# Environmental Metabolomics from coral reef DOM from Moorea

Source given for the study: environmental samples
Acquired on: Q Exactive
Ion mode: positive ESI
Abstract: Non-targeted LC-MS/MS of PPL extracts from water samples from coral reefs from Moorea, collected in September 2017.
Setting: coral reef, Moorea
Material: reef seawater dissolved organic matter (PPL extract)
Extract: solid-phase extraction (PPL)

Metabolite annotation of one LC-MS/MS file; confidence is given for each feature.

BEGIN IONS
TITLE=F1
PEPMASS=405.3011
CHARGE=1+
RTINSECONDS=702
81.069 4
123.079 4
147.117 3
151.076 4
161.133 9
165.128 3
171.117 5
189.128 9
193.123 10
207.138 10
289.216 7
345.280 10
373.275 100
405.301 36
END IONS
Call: Ion formula C25H41O4+; adduct and structure open.

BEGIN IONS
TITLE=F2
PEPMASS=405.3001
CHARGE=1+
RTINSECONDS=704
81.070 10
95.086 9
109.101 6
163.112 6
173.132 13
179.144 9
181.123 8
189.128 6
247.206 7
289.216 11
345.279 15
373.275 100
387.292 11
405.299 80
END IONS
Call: Ion formula C25H41O4+; adduct and structure open.

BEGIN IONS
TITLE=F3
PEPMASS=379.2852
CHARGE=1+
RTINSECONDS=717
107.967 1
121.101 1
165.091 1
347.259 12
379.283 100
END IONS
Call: Ion formula C23H39O4+; adduct and structure open.
Candidates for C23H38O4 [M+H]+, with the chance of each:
  0.09 COC1(OC)CCC2(C)C(CCC3C2CCC2(C)C(OC(C)=O)CCC32)C1
  0.03 COC(=O)CCCC=CCC1C(=O)CCC1CCCC(OC)C1(C)CCC1
  0.88 none of these

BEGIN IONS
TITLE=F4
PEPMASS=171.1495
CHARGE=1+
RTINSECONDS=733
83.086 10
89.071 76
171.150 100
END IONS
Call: Ion C9H19N2O+, likely [M+H]+ of C9H18N2O; structure open.
Candidates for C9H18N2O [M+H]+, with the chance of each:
  0.08 2-amino-N-cyclohexylpropanamide, CC(N)C(=O)NC1CCCCC1
  0.04 2-(methylamino)-N-(1-methylcyclopentyl)acetamide, CNCC(=O)NC1(C)CCCC1
  0.04 1-Cyclohexyl-3-ethylurea, CCNC(=O)NC1CCCCC1
  0.84 none of these

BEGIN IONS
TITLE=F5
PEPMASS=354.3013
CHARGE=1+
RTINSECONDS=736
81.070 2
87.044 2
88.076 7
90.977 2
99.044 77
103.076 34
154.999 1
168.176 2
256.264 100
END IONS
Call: Ion formula C21H40NO3+; adduct and structure open.
